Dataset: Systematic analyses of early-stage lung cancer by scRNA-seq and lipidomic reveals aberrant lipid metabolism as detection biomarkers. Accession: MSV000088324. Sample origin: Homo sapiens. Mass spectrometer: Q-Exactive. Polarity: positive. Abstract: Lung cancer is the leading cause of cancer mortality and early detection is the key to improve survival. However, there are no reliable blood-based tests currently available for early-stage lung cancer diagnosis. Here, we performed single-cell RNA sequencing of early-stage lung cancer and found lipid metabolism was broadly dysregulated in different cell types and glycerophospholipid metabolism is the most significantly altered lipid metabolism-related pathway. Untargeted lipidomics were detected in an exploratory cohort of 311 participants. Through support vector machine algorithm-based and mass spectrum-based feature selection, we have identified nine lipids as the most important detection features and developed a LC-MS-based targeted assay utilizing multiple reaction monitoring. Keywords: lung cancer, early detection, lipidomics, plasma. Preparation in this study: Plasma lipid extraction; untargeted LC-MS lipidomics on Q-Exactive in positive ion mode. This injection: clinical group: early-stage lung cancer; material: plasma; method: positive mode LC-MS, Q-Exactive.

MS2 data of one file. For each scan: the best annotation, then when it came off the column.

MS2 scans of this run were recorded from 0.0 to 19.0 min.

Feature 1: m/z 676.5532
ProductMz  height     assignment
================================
67.0551    31         C5H7+
69.0707    14         C5H9+
79.0553    9          C6H7+
81.0707    44         C6H9+
83.0864    9          C6H11+
93.0707    14         C7H9+
95.0863    41         C7H11+
107.0860   11         C8H11+
109.1017   15         C8H13+
121.1020   10         C9H13+
123.1171   11         C9H15+
145.0974   24
263.2372   12         C18H31O+
379.2851   100        C23H39O4+
380.2888   17
381.3112   10
599.5056   16         C39H67O4+ loss of C2H7NO2
659.5187   10
Identity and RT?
Best ion formula, uncertain: C41H74NO6+. Observed at 13.5 min.

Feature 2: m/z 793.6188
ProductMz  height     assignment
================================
86.0972    19         C5H12N+
125.0003   9
184.0738   100
Annotation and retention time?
The ion is C44H87N2NaO6P+. Another ion of the same compound would help confirm this. Estimated probability 0.95. Observed at 13.4 min.

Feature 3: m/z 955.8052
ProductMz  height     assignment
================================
67.0552    44         C5H7+
69.0708    31         C5H9+
71.0865    33         C5H11+
81.0708    62         C6H9+
85.1019    28         C6H13+
88.1129    100        C5H14N+
93.0706    28         C7H9+
95.0862    71         C7H11+
97.1019    25         C7H13+
109.1018   44         C8H13+
159.1178   32         C12H15+
184.0739   25
282.2798   94         C18H36NO+
367.3364   56
399.3621   24
564.6457   77         C39H82N+
565.6507   40
577.5214   30
Which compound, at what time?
The ion is C59H107N2O7+. Another ion of the same compound would help confirm this. Estimated probability 0.94. Observed at 14.6 min.

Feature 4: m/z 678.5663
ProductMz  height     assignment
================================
57.0708    35         C4H9+
59.0613    24
67.0551    24         C5H7+
71.0864    39         C5H11+
81.0707    40         C6H9+
85.1019    28         C6H13+
91.9331    14
93.0707    18         C7H9+
95.0862    58         C7H11+
109.1021   12         C8H13+
145.0973   13
155.1433   27         C10H19O+
355.2845   27         C21H39O4+
383.3167   61         C23H43O4+
489.3942   100        C31H53O4+
490.3979   16
511.2434   18
517.4295   13         C33H57O4+
Identity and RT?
triacylglycerol; TG 38:3; C41H72O6; [M+NH4]+. Observed at 13.8 min.

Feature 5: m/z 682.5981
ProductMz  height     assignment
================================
57.0708    9          C4H9+
59.0613    100
60.0646    8
67.0551    8          C5H7+
69.0709    7          C5H9+
71.0864    17         C5H11+
81.0707    21         C6H9+
83.0863    6          C6H11+
85.1020    14         C6H13+
95.0862    20         C7H11+
97.1019    5          C7H13+
109.1016   6          C8H13+
155.1433   15         C10H19O+
383.3162   42         C23H43O4+
384.3190   6
493.4262   57         C31H57O4+
494.4301   11
552.6080   9          C37H78NO+
What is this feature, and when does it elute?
Level 3: TG 38:1 | C41H76O6 | [M+NH4]+. Observed at 14.6 min.
